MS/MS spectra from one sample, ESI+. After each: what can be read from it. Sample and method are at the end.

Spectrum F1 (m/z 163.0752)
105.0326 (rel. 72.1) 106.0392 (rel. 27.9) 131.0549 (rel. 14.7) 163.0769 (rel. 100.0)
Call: The ion is C10H11O2+. Confidence 1.00. RT 4.1 min.
Peak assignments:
- 163.0769 C10H11O2+ precursor
- 105.0326 C7H5O+ (loss of C3H6O)
Structure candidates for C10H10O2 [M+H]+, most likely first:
- 0.12 Benzoylacetone, CC(=O)CC(=O)c1ccccc1
- 0.12 Allyl benzoate, C=CCOC(=O)c1ccccc1
- 0.76 none of these

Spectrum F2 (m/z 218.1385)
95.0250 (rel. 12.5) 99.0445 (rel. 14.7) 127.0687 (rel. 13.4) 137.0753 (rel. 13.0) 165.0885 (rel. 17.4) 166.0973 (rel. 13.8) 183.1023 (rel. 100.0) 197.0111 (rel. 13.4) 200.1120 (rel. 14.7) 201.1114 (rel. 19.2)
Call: The ion is C10H20NO4+. Confidence 0.90. RT 1.9 min.
Peak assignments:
- 201.1114 C10H17O4+ (loss of NH3)
- 183.1023 C10H15O3+ (loss of H2O + NH3)
- 99.0445 C5H7O2+

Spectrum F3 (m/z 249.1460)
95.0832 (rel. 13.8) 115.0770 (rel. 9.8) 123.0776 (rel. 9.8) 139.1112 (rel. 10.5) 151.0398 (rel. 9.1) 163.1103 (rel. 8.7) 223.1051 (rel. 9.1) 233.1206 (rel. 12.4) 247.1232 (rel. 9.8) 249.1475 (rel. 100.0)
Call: The ion is C13H22NaO3+. This ion alone may not settle the call. Confidence 0.92. RT 3.5 min.
Peak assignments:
- 249.1475 C13H22NaO3+ precursor
- 123.0776 C6H12NaO+
- 115.0770 C6H11O2+

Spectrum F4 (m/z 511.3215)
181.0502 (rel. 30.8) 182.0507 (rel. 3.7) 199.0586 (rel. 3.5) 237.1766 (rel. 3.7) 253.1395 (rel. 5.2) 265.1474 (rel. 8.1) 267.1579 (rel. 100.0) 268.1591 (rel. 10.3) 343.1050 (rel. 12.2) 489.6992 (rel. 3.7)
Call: The ion is C26H48NaO8+. Confidence 0.98. RT 3.0 min.
Peak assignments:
- 253.1395 C12H22NaO4+
- 181.0502 C9H9O4+

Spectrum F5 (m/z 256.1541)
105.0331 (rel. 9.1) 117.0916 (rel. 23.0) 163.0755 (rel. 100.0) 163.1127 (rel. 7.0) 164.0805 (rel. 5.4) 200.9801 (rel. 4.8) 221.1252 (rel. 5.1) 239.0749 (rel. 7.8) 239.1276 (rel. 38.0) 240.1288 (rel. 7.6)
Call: Ion C13H22NO4+, likely [M+NH4]+ of C13H18O4; structure open. Class: Benzene and substituted derivatives. Confidence 0.95. RT 4.1 min.
Peak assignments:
- 239.1276 C13H19O4+ (loss of NH3)
- 163.1127 C11H15O+ (loss of C2H7NO3)
- 163.0755 C10H11O2+ (loss of C3H11NO2)
- 117.0916 C6H13O2+
- 105.0331 C7H5O+

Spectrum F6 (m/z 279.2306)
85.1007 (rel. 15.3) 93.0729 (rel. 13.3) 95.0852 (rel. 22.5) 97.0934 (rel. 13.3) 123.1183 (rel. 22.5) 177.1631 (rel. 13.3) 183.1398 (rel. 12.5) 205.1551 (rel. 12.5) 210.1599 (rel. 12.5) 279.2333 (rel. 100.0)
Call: The ion is C18H31O2+. Confidence 0.94. RT 5.9 min.
Peak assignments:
- 279.2333 C18H31O2+ precursor
- 183.1398 C11H19O2+ (loss of C7H12)
- 177.1631 C13H21+
- 123.1183 C9H15+
- 95.0852 C7H11+
- 85.1007 C6H13+

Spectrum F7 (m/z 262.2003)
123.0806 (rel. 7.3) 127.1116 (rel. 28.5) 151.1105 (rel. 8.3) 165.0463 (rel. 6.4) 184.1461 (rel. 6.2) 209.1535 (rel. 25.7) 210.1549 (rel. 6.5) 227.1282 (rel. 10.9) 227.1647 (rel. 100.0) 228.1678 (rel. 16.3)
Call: Ion C13H28NO4+, likely [M+NH4]+ of C13H24O4; structure open. Confidence 0.94. RT 2.9 min.
Peak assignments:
- 227.1647 C13H23O3+ (loss of H2O + NH3)
- 209.1535 C13H21O2+ (loss of 2 H2O + NH3)
- 151.1105 C10H15O+
- 127.1116 C8H15O+
- 123.0806 C8H11O+

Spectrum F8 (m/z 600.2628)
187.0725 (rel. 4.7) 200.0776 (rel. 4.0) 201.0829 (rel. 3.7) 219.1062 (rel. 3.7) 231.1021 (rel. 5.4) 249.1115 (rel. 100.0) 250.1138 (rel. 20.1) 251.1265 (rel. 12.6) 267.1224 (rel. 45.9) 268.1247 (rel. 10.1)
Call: Formula C28H38O13, ion [M+NH4]+. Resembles Lyoniresinol 9'-glucoside (COc1cc(C2c3c(cc(OC)c(O)c3OC)CC(CO)C2COC2OC(CO)C(O)C(O)C2O)cc(OC)c1O) but not peak for peak; possibly an isomer. Could also be COc1cc(C2c3cc(OC)c(OC4OC(CO)C(O)C(O)C4O)c(OC)c3CC(CO)C2CO)cc(OC)c1O. RT 2.7 min.
Peak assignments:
- 267.1224 C14H19O5+
- 251.1265 C14H19O4+
- 249.1115 C14H17O4+
- 231.1021 C14H15O3+

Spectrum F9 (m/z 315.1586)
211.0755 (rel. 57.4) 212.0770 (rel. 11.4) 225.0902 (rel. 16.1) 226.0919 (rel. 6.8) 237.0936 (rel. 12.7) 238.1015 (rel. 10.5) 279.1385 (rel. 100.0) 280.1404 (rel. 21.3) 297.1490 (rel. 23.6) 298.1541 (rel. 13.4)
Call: The ion is C19H23O4+. Confidence 1.00. RT 2.7 min.
Peak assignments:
- 297.1490 C19H21O3+ (loss of H2O)
- 279.1385 C19H19O2+ (loss of 2 H2O)
- 237.0936 C16H13O2+ (loss of C3H10O2)
- 225.0902 C15H13O2+ (loss of C4H10O2)
- 211.0755 C14H11O2+

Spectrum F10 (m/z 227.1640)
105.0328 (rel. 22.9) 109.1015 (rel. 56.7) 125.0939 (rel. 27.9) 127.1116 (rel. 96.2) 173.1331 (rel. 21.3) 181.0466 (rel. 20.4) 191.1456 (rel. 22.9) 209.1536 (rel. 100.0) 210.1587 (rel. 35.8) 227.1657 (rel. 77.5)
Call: The ion is C13H23O3+. Confidence 0.99. RT 2.9 min.
Peak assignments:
- 227.1657 C13H23O3+ precursor
- 209.1536 C13H21O2+ (loss of H2O)
- 173.1331 C13H17+ (loss of 3 H2O)
- 127.1116 C8H15O+
- 109.1015 C8H13+
- 105.0328 C7H5O+

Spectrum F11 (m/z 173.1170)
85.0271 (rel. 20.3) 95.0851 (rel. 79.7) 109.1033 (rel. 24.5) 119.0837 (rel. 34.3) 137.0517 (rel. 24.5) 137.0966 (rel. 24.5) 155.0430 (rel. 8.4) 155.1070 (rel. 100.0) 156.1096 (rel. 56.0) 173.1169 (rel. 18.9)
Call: Ion C9H17O3+, likely [M+H]+ of C9H16O3; structure open. Confidence 0.94. RT 3.8 min.
Peak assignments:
- 173.1169 C9H17O3+ precursor
- 155.1070 C9H15O2+ (loss of H2O)
- 137.0966 C9H13O+ (loss of 2 H2O)
- 119.0837 C9H11+ (loss of 3 H2O)
- 95.0851 C7H11+ (loss of C2H6O3)
- 85.0271 C4H5O2+ (loss of C5H12O)
Structure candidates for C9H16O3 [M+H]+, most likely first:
- 0.20 4-oxononanoic acid, CCCCCC(=O)CCC(=O)O
- 0.06 6-(2-hydroxybutyl)oxan-2-one, CCC(O)CC1CCCC(=O)O1
- 0.74 none of these

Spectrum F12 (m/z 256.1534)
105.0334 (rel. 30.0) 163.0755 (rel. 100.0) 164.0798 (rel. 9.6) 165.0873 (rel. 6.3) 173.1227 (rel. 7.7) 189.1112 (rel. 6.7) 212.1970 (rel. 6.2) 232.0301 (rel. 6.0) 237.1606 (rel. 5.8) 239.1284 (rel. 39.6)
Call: Ion C13H22NO4+, likely [M+NH4]+ of C13H18O4; structure open. Confidence 0.91. RT 4.0 min.
Peak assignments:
- 239.1284 C13H19O4+ (loss of NH3)
- 189.1112 C9H17O4+ (loss of C4H5N)
- 163.0755 C10H11O2+ (loss of C3H11NO2)
- 105.0334 C7H5O+

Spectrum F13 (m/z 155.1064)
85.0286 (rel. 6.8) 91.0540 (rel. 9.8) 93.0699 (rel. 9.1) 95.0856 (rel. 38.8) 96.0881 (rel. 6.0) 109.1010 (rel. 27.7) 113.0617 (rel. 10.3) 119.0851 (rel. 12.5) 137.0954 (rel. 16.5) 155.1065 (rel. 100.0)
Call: The ion is C9H15O2+. Confidence 1.00. RT 3.6 min.
Peak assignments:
- 155.1065 C9H15O2+ precursor
- 137.0954 C9H13O+ (loss of H2O)
- 119.0851 C9H11+ (loss of 2 H2O)
- 113.0617 C6H9O2+ (loss of C3H6)
- 109.1010 C8H13+ (loss of CH2O2)
- 95.0856 C7H11+ (loss of C2H4O2)
- 93.0699 C7H9+ (loss of C2H6O2)
- 91.0540 C7H7+ (loss of C2H8O2)
- 85.0286 C4H5O2+ (loss of C5H10)

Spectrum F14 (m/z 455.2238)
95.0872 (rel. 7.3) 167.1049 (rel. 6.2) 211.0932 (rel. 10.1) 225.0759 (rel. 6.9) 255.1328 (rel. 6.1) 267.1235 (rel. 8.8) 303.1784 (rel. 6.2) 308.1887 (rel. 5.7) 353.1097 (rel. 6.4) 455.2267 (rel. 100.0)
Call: Ion formula probably C21H36NaO9+. RT 4.3 min.
Peak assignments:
- 455.2267 C21H36NaO9+ precursor
- 211.0932 C9H16NaO4+
- 95.0872 C7H11+

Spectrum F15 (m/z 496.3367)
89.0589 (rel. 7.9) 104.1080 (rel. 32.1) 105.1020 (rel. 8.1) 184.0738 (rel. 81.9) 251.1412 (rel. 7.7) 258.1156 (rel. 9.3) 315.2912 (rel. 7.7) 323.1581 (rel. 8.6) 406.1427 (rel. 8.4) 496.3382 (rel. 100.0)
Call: Fragments are those of a lysophosphatidylcholine. Mass fits LPC 16:0, C24H50NO7P, as [M+H]+. RT 5.9 min.
Peak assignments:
- 496.3382 C24H51NO7P+ precursor
- 315.2912 C19H39O3+
- 104.1080 C5H14NO+

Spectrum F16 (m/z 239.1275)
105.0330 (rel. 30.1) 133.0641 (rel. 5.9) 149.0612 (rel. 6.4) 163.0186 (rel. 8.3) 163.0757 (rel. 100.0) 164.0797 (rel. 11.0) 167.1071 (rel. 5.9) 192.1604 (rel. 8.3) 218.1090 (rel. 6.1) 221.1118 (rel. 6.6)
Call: Ion C13H19O4+, likely [M+H]+ of C13H18O4; structure open. Confidence 0.95. RT 4.0 min.
Peak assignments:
- 167.1071 C10H15O2+ (loss of C3H4O2)
- 163.0757 C10H11O2+ (loss of C3H8O2)
- 149.0612 C9H9O2+ (loss of C4H10O2)
- 133.0641 C9H9O+
- 105.0330 C7H5O+
Structure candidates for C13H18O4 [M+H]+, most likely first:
- 0.30 1-(2-hydroxypropoxy)propan-2-yl benzoate, CC(O)COCC(C)OC(=O)c1ccccc1
- 0.12 3-(3-hydroxypropoxy)propyl benzoate, O=C(OCCCOCCCO)c1ccccc1
- 0.06 2-(2-hydroxypropoxy)propyl benzoate, CC(O)COC(C)COC(=O)c1ccccc1
- 0.06 1-(1-hydroxypropan-2-yloxy)propan-2-yl benzoate, CC(CO)OCC(C)OC(=O)c1ccccc1
- 0.03 2-(1-hydroxypropan-2-yloxy)propyl benzoate, CC(CO)OC(C)COC(=O)c1ccccc1
- 0.43 none of these

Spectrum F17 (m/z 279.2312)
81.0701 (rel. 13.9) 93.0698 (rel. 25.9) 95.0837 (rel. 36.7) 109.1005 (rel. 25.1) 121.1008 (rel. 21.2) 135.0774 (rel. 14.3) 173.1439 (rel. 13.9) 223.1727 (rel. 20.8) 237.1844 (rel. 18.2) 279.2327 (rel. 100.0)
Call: The ion is C18H31O2+. Confidence 0.98. RT 5.9 min.
Peak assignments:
- 279.2327 C18H31O2+ precursor
- 237.1844 C15H25O2+ (loss of C3H6)
- 121.1008 C9H13+
- 109.1005 C8H13+
- 95.0837 C7H11+
- 93.0698 C7H9+
- 81.0701 C6H9+

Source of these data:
Instrument: maXis
Method: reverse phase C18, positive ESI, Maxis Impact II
Run type: blank
Project: Lululemon clothes study
Keywords: clothes, beauty
